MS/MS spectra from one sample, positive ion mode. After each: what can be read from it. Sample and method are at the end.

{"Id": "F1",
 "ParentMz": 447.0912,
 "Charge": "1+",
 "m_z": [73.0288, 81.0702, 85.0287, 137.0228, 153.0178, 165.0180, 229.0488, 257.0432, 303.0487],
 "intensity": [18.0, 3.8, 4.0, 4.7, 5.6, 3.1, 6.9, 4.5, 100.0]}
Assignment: Composition C21H19O11+; not identified further. Class: Flavonoids. Energy setting: 27.5.
Peaks:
  303.0487 C15H11O7+
  257.0432 C14H9O5+
  229.0488 C13H9O4+
  153.0178 C7H5O4+
  137.0228 C7H5O3+
  85.0287 C4H5O2+
  73.0288 C3H5O2+

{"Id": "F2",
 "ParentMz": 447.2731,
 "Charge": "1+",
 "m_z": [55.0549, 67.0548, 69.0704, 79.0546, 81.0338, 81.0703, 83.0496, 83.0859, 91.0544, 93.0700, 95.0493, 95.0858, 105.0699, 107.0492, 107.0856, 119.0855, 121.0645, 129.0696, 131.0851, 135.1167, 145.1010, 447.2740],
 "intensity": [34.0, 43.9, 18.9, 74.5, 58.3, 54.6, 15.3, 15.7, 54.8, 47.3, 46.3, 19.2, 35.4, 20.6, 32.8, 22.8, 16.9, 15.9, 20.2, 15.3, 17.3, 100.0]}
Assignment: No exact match. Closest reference: [(2E,6Z,10Z)-7,11-bis(acetyloxymethyl)-3,15-dimethylhexadeca-2,6,10,14-tetraenyl] acetate, CC(=O)OCC=C(C)CCC=C(CCC=C(CCC=C(C)C)COC(C)=O)COC(C)=O ([M+H]+ 449.2898), shifted by -2.0157 (-H2). Likely C26H38O6, observed as [M+H]+. The formula is firmer than the structure. Energy setting: 27.5.
Peaks:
  447.2740 precursor
  145.1010 C11H13+
  131.0851 C10H11+
  129.0696 C10H9+
  121.0645 C8H9O+
  119.0855 C9H11+
  107.0856 C8H11+
  107.0492 C7H7O+
  105.0699 C8H9+
  95.0858 C7H11+
  95.0493 C6H7O+
  93.0700 C7H9+
  91.0544 C7H7+
  83.0496 C5H7O+
  81.0703 C6H9+
  81.0338 C5H5O+
  79.0546 C6H7+
  69.0704 C5H9+
  67.0548 C5H7+
  55.0549 C4H7+

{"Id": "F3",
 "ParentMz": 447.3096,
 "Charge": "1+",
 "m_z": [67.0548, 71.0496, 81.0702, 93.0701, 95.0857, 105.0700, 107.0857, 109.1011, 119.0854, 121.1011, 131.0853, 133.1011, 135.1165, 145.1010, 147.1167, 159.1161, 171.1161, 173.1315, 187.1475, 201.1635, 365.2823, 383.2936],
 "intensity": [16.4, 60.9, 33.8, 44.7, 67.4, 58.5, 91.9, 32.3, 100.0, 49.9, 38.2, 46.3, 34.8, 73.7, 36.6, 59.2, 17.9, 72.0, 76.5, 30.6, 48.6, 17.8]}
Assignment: Composition C27H43O5+; not identified further. Energy setting: 27.5.
Peaks:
  383.2936 C26H39O2+ loss of CH2O2 + H2O
  365.2823 C26H37O+ loss of CH6O4
  201.1635 C15H21+
  187.1475 C14H19+
  173.1315 C13H17+
  171.1161 C13H15+
  159.1161 C12H15+
  147.1167 C11H15+
  145.1010 C11H13+
  135.1165 C10H15+
  133.1011 C10H13+
  131.0853 C10H11+
  121.1011 C9H13+
  119.0854 C9H11+
  109.1011 C8H13+
  107.0857 C8H11+
  105.0700 C8H9+
  95.0857 C7H11+
  93.0701 C7H9+
  81.0702 C6H9+
  71.0496 C4H7O+
  67.0548 C5H7+

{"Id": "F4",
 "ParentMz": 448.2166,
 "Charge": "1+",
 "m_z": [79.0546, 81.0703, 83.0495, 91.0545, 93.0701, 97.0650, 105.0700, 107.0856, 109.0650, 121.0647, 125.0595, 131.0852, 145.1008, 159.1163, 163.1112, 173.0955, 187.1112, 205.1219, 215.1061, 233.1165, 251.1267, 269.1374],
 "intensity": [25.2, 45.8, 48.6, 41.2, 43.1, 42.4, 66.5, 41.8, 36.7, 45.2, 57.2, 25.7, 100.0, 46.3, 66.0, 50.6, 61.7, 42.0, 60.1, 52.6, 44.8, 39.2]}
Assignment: C20H34NO10+; most likely C20H30O10 as [M+NH4]+. No structure assigned. Energy setting: 27.5.
Chance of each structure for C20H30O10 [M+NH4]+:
  CC(C=CC(=O)O)=CC=CCC(OC1OC(CO)C(O)C(O)C1O)C(C)CC(=O)O 0.13
  not listed 0.87
Peaks:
  269.1374 C14H21O5+
  251.1267 C14H19O4+
  233.1165 C14H17O3+
  215.1061 C14H15O2+
  205.1219 C13H17O2+
  187.1112 C13H15O+
  173.0955 C12H13O+
  163.1112 C11H15O+
  159.1163 C12H15+
  145.1008 C11H13+
  131.0852 C10H11+
  125.0595 C7H9O2+
  121.0647 C8H9O+
  109.0650 C7H9O+
  107.0856 C8H11+
  105.0700 C8H9+
  97.0650 C6H9O+
  93.0701 C7H9+
  91.0545 C7H7+
  83.0495 C5H7O+
  81.0703 C6H9+
  79.0546 C6H7+

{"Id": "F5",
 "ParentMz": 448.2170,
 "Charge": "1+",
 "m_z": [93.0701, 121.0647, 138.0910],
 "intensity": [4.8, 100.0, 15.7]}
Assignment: Formula only (level 4): C20H30O10, [M+NH4]+. Energy setting: 27.5.
Peaks:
  121.0647 C8H9O+
  93.0701 C7H9+

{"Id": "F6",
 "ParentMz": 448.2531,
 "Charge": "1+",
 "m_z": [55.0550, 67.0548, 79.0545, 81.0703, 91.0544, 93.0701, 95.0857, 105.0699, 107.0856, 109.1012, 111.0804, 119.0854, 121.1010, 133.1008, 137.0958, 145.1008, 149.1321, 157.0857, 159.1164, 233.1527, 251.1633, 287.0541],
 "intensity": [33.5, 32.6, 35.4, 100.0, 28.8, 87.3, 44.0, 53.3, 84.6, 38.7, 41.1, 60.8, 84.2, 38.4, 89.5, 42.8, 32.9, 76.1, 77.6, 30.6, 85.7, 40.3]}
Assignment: C21H38NO9+; most likely C21H34O9 as [M+NH4]+. No structure assigned. Energy setting: 27.5.
Peaks:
  251.1633 C15H23O3+
  233.1527 C15H21O2+
  159.1164 C12H15+
  157.0857 C8H13O3+
  149.1321 C11H17+
  145.1008 C11H13+
  137.0958 C9H13O+
  133.1008 C10H13+
  121.1010 C9H13+
  119.0854 C9H11+
  111.0804 C7H11O+
  109.1012 C8H13+
  107.0856 C8H11+
  105.0699 C8H9+
  95.0857 C7H11+
  93.0701 C7H9+
  91.0544 C7H7+
  81.0703 C6H9+
  79.0545 C6H7+
  67.0548 C5H7+
  55.0550 C4H7+

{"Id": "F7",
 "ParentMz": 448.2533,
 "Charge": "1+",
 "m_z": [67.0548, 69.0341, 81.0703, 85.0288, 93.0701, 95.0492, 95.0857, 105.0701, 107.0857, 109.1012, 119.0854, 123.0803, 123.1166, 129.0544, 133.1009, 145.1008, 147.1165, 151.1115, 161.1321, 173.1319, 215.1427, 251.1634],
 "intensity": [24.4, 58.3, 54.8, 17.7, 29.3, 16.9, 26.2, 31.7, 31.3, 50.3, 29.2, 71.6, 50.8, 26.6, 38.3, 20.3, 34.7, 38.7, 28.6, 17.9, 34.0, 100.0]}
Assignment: C21H38NO9+; most likely C21H34O9 as [M+NH4]+. No structure assigned. Energy setting: 27.5.
Peaks:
  251.1634 C15H23O3+
  215.1427 C15H19O+
  173.1319 C13H17+
  161.1321 C12H17+
  151.1115 C10H15O+
  147.1165 C11H15+
  145.1008 C11H13+
  133.1009 C10H13+
  129.0544 C6H9O3+
  123.1166 C9H15+
  123.0803 C8H11O+
  119.0854 C9H11+
  109.1012 C8H13+
  107.0857 C8H11+
  105.0701 C8H9+
  95.0857 C7H11+
  95.0492 C6H7O+
  93.0701 C7H9+
  85.0288 C4H5O2+
  81.0703 C6H9+
  69.0341 C4H5O+
  67.0548 C5H7+

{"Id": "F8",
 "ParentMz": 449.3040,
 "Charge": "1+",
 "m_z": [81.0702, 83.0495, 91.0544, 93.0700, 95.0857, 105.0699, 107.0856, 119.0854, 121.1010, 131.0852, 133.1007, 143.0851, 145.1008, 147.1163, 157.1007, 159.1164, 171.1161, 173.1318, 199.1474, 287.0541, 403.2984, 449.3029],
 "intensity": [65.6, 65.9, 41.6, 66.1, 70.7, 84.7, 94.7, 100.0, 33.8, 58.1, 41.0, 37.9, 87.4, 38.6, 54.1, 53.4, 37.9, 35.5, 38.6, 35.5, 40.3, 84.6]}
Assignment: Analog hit: enoxolone | CC1(C(=O)O)CCC2(C)CCC3(C)C(=CC(=O)C4C5(C)CCC(O)C(C)(C)C5CCC43C)C2C1 | [M+H-H2O]+ | delta -4.0313 | -H4. That gives C30H41O3+. Treat the relationship as a lead only. Energy setting: 27.5.
Peaks:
  449.3029 precursor
  403.2984 C29H39O+ loss of CH2O2
  199.1474 C15H19+
  173.1318 C13H17+
  171.1161 C13H15+
  159.1164 C12H15+
  157.1007 C12H13+
  147.1163 C11H15+
  145.1008 C11H13+
  143.0851 C11H11+
  133.1007 C10H13+
  131.0852 C10H11+
  121.1010 C9H13+
  119.0854 C9H11+
  107.0856 C8H11+
  105.0699 C8H9+
  95.0857 C7H11+
  93.0700 C7H9+
  91.0544 C7H7+
  81.0702 C6H9+

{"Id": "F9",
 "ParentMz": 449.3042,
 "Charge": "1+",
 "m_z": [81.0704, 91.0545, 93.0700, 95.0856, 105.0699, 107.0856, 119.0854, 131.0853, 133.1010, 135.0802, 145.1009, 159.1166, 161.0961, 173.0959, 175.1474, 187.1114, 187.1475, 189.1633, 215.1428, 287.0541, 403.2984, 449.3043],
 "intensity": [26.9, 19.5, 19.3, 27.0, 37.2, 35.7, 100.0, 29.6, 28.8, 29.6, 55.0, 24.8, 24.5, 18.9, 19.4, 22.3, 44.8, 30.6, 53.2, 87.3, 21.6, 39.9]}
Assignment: Composition C30H41O3+; not identified further. Energy setting: 27.5.
Peaks:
  449.3043 precursor
  403.2984 C29H39O+ loss of CH2O2
  215.1428 C15H19O+
  189.1633 C14H21+
  187.1475 C14H19+
  187.1114 C13H15O+
  175.1474 C13H19+
  173.0959 C12H13O+
  161.0961 C11H13O+
  159.1166 C12H15+
  145.1009 C11H13+
  135.0802 C9H11O+
  133.1010 C10H13+
  131.0853 C10H11+
  119.0854 C9H11+
  107.0856 C8H11+
  105.0699 C8H9+
  95.0856 C7H11+
  93.0700 C7H9+
  91.0545 C7H7+
  81.0704 C6H9+

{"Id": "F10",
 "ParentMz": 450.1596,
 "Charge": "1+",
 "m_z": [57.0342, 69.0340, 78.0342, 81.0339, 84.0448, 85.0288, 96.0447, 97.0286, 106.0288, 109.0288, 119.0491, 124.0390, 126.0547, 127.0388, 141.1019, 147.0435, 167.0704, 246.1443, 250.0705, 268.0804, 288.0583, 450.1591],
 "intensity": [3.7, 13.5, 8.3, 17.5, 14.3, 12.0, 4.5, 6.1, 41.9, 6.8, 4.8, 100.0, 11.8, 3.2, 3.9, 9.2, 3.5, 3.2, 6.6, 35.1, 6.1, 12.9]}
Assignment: Composition C18H28NO12+; not identified further. Energy setting: 27.5.
Peaks:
  450.1591 precursor
  268.0804 C12H14NO6+
  147.0435 C9H7O2+
  126.0547 C6H8NO2+
  124.0390 C6H6NO2+
  119.0491 C8H7O+
  109.0288 C6H5O2+
  106.0288 C6H4NO+
  97.0286 C5H5O2+
  96.0447 C5H6NO+
  85.0288 C4H5O2+
  84.0448 C4H6NO+
  81.0339 C5H5O+
  78.0342 C5H4N+
  69.0340 C4H5O+

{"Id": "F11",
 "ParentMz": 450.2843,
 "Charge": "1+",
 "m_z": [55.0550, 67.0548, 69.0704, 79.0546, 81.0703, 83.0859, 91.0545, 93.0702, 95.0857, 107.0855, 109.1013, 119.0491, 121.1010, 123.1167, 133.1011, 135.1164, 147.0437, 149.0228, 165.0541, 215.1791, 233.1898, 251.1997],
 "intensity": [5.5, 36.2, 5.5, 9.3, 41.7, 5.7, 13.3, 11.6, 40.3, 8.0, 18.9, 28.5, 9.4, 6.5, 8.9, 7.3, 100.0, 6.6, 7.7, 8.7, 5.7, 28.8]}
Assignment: C25H40NO6+; most likely C25H36O6 as [M+NH4]+. No structure assigned. Energy setting: 27.5.
Peaks:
  251.1997 C16H27O2+
  233.1898 C16H25O+
  215.1791 C16H23+
  165.0541 C9H9O3+
  149.0228 C8H5O3+
  147.0437 C9H7O2+
  135.1164 C10H15+
  133.1011 C10H13+
  123.1167 C9H15+
  121.1010 C9H13+
  119.0491 C8H7O+
  109.1013 C8H13+
  107.0855 C8H11+
  95.0857 C7H11+
  93.0702 C7H9+
  91.0545 C7H7+
  83.0859 C6H11+
  81.0703 C6H9+
  79.0546 C6H7+
  69.0704 C5H9+
  67.0548 C5H7+
  55.0550 C4H7+

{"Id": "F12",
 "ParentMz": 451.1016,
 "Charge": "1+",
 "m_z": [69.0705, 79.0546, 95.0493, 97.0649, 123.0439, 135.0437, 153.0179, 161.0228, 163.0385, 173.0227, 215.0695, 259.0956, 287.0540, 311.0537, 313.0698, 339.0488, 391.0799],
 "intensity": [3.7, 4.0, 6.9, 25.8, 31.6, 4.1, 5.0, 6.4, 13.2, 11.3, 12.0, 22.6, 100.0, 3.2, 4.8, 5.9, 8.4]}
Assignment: Tentative composition C24H19O9+. Energy setting: 27.5.
Peaks:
  391.0799 C22H15O7+ loss of C2H4O2
  339.0488 C18H11O7+
  313.0698 C17H13O6+
  287.0540 C15H11O6+
  215.0695 C13H11O3+
  163.0385 C9H7O3+
  161.0228 C9H5O3+
  153.0179 C7H5O4+
  135.0437 C8H7O2+
  123.0439 C7H7O2+
  97.0649 C6H9O+
  95.0493 C6H7O+
  79.0546 C6H7+

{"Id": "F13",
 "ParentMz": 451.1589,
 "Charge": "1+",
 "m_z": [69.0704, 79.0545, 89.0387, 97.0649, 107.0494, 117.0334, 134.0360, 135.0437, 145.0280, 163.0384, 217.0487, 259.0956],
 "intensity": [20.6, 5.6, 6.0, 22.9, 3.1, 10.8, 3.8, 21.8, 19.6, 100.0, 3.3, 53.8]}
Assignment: C22H27O10+; most likely C22H26O10 as [M+H]+. No structure assigned. Class: Organooxygen compounds. Energy setting: 27.5.
Peaks:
  259.0956 C15H15O4+
  163.0384 C9H7O3+
  145.0280 C9H5O2+
  135.0437 C8H7O2+
  117.0334 C8H5O+
  97.0649 C6H9O+
  89.0387 C7H5+
  79.0545 C6H7+
  69.0704 C5H9+

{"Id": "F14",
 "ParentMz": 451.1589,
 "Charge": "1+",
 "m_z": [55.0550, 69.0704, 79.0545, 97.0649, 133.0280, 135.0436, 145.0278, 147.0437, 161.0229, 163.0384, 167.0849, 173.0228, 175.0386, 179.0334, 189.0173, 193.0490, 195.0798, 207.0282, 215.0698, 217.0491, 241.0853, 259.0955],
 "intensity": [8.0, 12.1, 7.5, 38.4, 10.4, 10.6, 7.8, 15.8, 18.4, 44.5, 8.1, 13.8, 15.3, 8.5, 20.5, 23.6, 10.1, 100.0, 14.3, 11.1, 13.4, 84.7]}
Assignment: Tentative composition C22H27O10+. Energy setting: 27.5.
Peaks:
  259.0955 C15H15O4+
  241.0853 C15H13O3+
  217.0491 C12H9O4+
  215.0698 C13H11O3+
  207.0282 C10H7O5+
  195.0798 C14H11O+
  193.0490 C10H9O4+
  179.0334 C9H7O4+
  175.0386 C10H7O3+
  167.0849 C13H11+
  163.0384 C9H7O3+
  161.0229 C9H5O3+
  147.0437 C9H7O2+
  145.0278 C9H5O2+
  135.0436 C8H7O2+
  133.0280 C8H5O2+
  97.0649 C6H9O+
  79.0545 C6H7+
  69.0704 C5H9+
  55.0550 C4H7+

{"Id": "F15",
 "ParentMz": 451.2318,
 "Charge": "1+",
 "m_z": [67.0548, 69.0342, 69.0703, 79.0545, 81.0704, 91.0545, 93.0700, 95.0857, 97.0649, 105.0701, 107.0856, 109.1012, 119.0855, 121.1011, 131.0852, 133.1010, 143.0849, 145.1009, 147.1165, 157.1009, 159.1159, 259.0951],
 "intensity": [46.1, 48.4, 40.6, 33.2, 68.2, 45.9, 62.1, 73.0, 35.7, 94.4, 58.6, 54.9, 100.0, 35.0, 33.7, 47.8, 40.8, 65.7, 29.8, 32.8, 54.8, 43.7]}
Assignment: Composition C24H35O8+; not identified further. Energy setting: 27.5.
Peaks:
  159.1159 C12H15+
  157.1009 C12H13+
  147.1165 C11H15+
  145.1009 C11H13+
  143.0849 C11H11+
  133.1010 C10H13+
  131.0852 C10H11+
  121.1011 C9H13+
  119.0855 C9H11+
  109.1012 C8H13+
  107.0856 C8H11+
  105.0701 C8H9+
  97.0649 C6H9O+
  95.0857 C7H11+
  93.0700 C7H9+
  91.0545 C7H7+
  81.0704 C6H9+
  79.0545 C6H7+
  69.0703 C5H9+
  69.0342 C4H5O+
  67.0548 C5H7+

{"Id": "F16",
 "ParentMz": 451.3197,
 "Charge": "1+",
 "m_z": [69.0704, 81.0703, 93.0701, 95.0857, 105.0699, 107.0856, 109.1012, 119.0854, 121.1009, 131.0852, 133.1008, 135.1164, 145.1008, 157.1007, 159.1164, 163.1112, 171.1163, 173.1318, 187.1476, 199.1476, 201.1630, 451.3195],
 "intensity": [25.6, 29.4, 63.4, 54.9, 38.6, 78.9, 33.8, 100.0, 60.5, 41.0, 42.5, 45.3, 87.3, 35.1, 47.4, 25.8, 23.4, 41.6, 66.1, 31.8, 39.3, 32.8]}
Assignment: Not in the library, but it fragments like a known compound (CC1(C(=O)O)CCC2(C)CCC3(C)C(=C2C1)CC(=O)C1C2(C)CCC(=O)C(C)(C)C2CCC13C) offset by -18.0106 = -H2O. That gives C30H43O3+. Likely change: water lost: an anhydro form, or an in-source dehydration ion of the same compound. The link is tentative. Energy setting: 27.5.
Peaks:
  451.3195 precursor
  199.1476 C15H19+
  187.1476 C14H19+
  173.1318 C13H17+
  171.1163 C13H15+
  163.1112 C11H15O+
  159.1164 C12H15+
  157.1007 C12H13+
  145.1008 C11H13+
  135.1164 C10H15+
  133.1008 C10H13+
  131.0852 C10H11+
  121.1009 C9H13+
  119.0854 C9H11+
  109.1012 C8H13+
  107.0856 C8H11+
  105.0699 C8H9+
  95.0857 C7H11+
  93.0701 C7H9+
  81.0703 C6H9+
  69.0704 C5H9+

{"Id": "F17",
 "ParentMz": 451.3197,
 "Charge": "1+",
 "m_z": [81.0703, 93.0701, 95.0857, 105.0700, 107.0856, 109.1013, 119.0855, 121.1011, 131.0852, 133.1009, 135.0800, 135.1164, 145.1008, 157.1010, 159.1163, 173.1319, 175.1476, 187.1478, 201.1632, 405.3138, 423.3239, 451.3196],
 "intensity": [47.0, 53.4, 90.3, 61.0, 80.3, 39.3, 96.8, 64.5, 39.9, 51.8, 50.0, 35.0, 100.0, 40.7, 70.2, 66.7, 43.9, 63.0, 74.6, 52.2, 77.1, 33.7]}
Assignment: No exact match. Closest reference: enoxolone, CC1(C(=O)O)CCC2(C)CCC3(C)C(=CC(=O)C4C5(C)CCC(O)C(C)(C)C5CCC43C)C2C1 ([M+H-H2O]+ 453.3363), shifted by -2.0157 (-H2). That gives C30H43O3+. The formula is firmer than the structure. Energy setting: 27.5.
Peaks:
  451.3196 precursor
  405.3138 C29H41O+ loss of CH2O2
  201.1632 C15H21+
  187.1478 C14H19+
  175.1476 C13H19+
  173.1319 C13H17+
  159.1163 C12H15+
  157.1010 C12H13+
  145.1008 C11H13+
  135.1164 C10H15+
  135.0800 C9H11O+
  133.1009 C10H13+
  131.0852 C10H11+
  121.1011 C9H13+
  119.0855 C9H11+
  109.1013 C8H13+
  107.0856 C8H11+
  105.0700 C8H9+
  95.0857 C7H11+
  93.0701 C7H9+
  81.0703 C6H9+

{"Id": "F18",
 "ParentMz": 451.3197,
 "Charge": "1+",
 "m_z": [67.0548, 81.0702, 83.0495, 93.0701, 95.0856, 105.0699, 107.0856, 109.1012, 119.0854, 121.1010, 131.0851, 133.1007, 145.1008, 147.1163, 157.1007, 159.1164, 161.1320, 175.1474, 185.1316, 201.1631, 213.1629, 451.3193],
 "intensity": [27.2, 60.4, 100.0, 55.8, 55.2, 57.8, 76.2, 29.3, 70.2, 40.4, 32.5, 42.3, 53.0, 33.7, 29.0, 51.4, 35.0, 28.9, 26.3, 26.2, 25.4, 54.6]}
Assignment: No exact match. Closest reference: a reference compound, CC1(C(=O)O)CCC2(C)CCC3(C)C(=C2C1)CC(=O)C1C2(C)CCC(=O)C(C)(C)C2CCC13C ([M+H]+ 469.3312), shifted by -18.0106 (-H2O). That gives C30H43O3+. Most simply water lost: an anhydro form, or an in-source dehydration ion of the same compound, position undetermined. The link is tentative. Energy setting: 27.5.
Peaks:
  451.3193 precursor
  175.1474 C13H19+
  161.1320 C12H17+
  159.1164 C12H15+
  157.1007 C12H13+
  147.1163 C11H15+
  145.1008 C11H13+
  133.1007 C10H13+
  131.0851 C10H11+
  121.1010 C9H13+
  119.0854 C9H11+
  109.1012 C8H13+
  107.0856 C8H11+
  105.0699 C8H9+
  95.0856 C7H11+
  93.0701 C7H9+
  83.0495 C5H7O+
  81.0702 C6H9+
  67.0548 C5H7+

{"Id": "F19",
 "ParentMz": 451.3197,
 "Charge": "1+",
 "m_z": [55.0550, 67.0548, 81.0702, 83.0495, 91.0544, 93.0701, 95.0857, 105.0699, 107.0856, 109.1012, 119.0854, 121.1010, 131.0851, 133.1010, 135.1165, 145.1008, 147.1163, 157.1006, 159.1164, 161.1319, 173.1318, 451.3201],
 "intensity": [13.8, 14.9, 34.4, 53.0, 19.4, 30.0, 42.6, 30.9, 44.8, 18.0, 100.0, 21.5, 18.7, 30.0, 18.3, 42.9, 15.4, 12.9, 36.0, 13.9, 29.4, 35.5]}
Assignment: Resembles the [M+H-H2O]+ spectrum of enoxolone (CC1(C(=O)O)CCC2(C)CCC3(C)C(=CC(=O)C4C5(C)CCC(O)C(C)(C)C5CCC43C)C2C1, m/z 453.3363); the precursor differs by -H2. Ion formula C30H43O3+. The scaffold is a hypothesis. Energy setting: 27.5.
Peaks:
  451.3201 precursor
  173.1318 C13H17+
  161.1319 C12H17+
  159.1164 C12H15+
  157.1006 C12H13+
  147.1163 C11H15+
  145.1008 C11H13+
  135.1165 C10H15+
  133.1010 C10H13+
  131.0851 C10H11+
  121.1010 C9H13+
  119.0854 C9H11+
  109.1012 C8H13+
  107.0856 C8H11+
  105.0699 C8H9+
  95.0857 C7H11+
  93.0701 C7H9+
  91.0544 C7H7+
  81.0702 C6H9+
  67.0548 C5H7+
  55.0550 C4H7+

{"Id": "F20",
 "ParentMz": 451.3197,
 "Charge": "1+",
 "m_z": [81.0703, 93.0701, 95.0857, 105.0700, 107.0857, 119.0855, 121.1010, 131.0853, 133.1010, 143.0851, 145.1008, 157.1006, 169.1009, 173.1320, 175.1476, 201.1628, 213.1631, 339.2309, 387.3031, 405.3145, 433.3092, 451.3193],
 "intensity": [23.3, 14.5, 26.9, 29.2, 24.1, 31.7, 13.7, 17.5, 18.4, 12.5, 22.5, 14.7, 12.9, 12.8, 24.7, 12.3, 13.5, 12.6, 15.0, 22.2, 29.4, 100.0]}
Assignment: Composition C30H43O3+; not identified further. Energy setting: 27.5.
Peaks:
  451.3193 precursor
  433.3092 C30H41O2+ loss of H2O
  405.3145 C29H41O+ loss of CH2O2
  387.3031 C29H39+ loss of CH2O2 + H2O
  339.2309 C23H31O2+
  213.1631 C16H21+
  201.1628 C15H21+
  175.1476 C13H19+
  173.1320 C13H17+
  169.1009 C13H13+
  157.1006 C12H13+
  145.1008 C11H13+
  143.0851 C11H11+
  133.1010 C10H13+
  131.0853 C10H11+
  121.1010 C9H13+
  119.0855 C9H11+
  107.0857 C8H11+
  105.0700 C8H9+
  95.0857 C7H11+
  93.0701 C7H9+
  81.0703 C6H9+

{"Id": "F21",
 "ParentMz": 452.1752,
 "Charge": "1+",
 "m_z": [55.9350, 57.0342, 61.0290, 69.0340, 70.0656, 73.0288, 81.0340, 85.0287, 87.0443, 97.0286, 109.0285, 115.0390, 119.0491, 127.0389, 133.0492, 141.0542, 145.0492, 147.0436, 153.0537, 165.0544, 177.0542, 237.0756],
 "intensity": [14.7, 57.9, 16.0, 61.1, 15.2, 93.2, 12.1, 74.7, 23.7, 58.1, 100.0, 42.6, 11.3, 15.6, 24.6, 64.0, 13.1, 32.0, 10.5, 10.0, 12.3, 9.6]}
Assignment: Composition C18H30NO12+; not identified further. Class: Organooxygen compounds. Energy setting: 27.5.
Peaks:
  237.0756 C12H13O5+
  177.0542 C10H9O3+
  165.0544 C9H9O3+
  153.0537 C8H9O3+
  147.0436 C9H7O2+
  145.0492 C6H9O4+
  141.0542 C7H9O3+
  133.0492 C5H9O4+
  127.0389 C6H7O3+
  119.0491 C8H7O+
  115.0390 C5H7O3+
  109.0285 C6H5O2+
  97.0286 C5H5O2+
  87.0443 C4H7O2+
  85.0287 C4H5O2+
  81.0340 C5H5O+
  73.0288 C3H5O2+
  69.0340 C4H5O+
  61.0290 C2H5O2+
  57.0342 C3H5O+

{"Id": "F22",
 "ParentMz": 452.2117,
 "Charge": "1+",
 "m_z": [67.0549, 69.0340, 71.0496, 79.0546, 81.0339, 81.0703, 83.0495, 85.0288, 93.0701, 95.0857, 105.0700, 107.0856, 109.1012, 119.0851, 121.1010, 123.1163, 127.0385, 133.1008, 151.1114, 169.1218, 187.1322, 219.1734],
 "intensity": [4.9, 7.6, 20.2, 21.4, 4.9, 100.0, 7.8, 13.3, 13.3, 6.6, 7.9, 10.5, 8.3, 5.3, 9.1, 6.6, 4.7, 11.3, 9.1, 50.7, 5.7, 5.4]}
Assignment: C19H34NO11+; most likely C19H30O11 as [M+NH4]+. No structure assigned. Energy setting: 27.5.
Peaks:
  219.1734 C15H23O+
  187.1322 C10H19O3+
  169.1218 C10H17O2+
  151.1114 C10H15O+
  133.1008 C10H13+
  127.0385 C6H7O3+
  123.1163 C9H15+
  121.1010 C9H13+
  119.0851 C9H11+
  109.1012 C8H13+
  107.0856 C8H11+
  105.0700 C8H9+
  95.0857 C7H11+
  93.0701 C7H9+
  85.0288 C4H5O2+
  83.0495 C5H7O+
  81.0703 C6H9+
  81.0339 C5H5O+
  79.0546 C6H7+
  71.0496 C4H7O+
  69.0340 C4H5O+
  67.0549 C5H7+

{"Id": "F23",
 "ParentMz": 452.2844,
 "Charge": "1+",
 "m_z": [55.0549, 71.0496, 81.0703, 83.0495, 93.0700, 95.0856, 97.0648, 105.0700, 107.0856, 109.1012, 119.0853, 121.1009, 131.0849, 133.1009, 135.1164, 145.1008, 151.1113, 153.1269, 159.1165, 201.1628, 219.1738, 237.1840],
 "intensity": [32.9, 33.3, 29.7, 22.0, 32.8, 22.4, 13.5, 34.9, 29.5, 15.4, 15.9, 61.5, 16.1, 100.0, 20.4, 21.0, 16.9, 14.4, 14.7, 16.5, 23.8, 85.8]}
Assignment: C21H42NO9+; most likely C21H38O9 as [M+NH4]+. No structure assigned. Class: Prenol lipids. Energy setting: 27.5.
Peaks:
  237.1840 C15H25O2+
  219.1738 C15H23O+
  201.1628 C15H21+
  159.1165 C12H15+
  153.1269 C10H17O+
  151.1113 C10H15O+
  145.1008 C11H13+
  135.1164 C10H15+
  133.1009 C10H13+
  131.0849 C10H11+
  121.1009 C9H13+
  119.0853 C9H11+
  109.1012 C8H13+
  107.0856 C8H11+
  105.0700 C8H9+
  97.0648 C6H9O+
  95.0856 C7H11+
  93.0700 C7H9+
  83.0495 C5H7O+
  81.0703 C6H9+
  71.0496 C4H7O+
  55.0549 C4H7+

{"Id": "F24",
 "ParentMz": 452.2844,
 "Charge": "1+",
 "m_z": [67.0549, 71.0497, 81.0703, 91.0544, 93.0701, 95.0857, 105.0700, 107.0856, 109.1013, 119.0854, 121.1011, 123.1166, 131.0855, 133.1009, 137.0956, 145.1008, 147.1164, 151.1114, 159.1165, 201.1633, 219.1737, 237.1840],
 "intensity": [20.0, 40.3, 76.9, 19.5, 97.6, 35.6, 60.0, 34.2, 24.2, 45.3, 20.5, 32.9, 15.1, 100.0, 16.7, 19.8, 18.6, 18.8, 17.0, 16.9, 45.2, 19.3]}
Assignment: C21H42NO9+; most likely C21H38O9 as [M+NH4]+. No structure assigned. Class: Prenol lipids. Energy setting: 27.5.
Peaks:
  237.1840 C15H25O2+
  219.1737 C15H23O+
  201.1633 C15H21+
  159.1165 C12H15+
  151.1114 C10H15O+
  147.1164 C11H15+
  145.1008 C11H13+
  137.0956 C9H13O+
  133.1009 C10H13+
  131.0855 C10H11+
  123.1166 C9H15+
  121.1011 C9H13+
  119.0854 C9H11+
  109.1013 C8H13+
  107.0856 C8H11+
  105.0700 C8H9+
  95.0857 C7H11+
  93.0701 C7H9+
  91.0544 C7H7+
  81.0703 C6H9+
  71.0497 C4H7O+
  67.0549 C5H7+

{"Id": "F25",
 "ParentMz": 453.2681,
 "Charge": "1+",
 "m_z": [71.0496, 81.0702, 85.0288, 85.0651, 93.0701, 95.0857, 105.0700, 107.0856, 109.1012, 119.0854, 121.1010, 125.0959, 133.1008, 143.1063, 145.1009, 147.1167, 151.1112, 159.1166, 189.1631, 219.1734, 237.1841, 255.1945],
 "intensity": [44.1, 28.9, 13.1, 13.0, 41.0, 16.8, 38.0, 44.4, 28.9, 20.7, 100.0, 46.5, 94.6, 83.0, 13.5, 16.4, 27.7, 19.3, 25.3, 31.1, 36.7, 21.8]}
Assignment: C21H41O10+; most likely C21H40O10 as [M+H]+. No structure assigned. Energy setting: 27.5.
Peaks:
  255.1945 C15H27O3+
  237.1841 C15H25O2+
  219.1734 C15H23O+
  189.1631 C14H21+
  159.1166 C12H15+
  151.1112 C10H15O+
  147.1167 C11H15+
  145.1009 C11H13+
  143.1063 C8H15O2+
  133.1008 C10H13+
  125.0959 C8H13O+
  121.1010 C9H13+
  119.0854 C9H11+
  109.1012 C8H13+
  107.0856 C8H11+
  105.0700 C8H9+
  95.0857 C7H11+
  93.0701 C7H9+
  85.0651 C5H9O+
  85.0288 C4H5O2+
  81.0702 C6H9+
  71.0496 C4H7O+

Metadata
Source given for the study: Nerium oleander
Acquired on: Q Exactive
Title: Reference metabolome of Nerium oleander, several tissues, redundant spectra removed
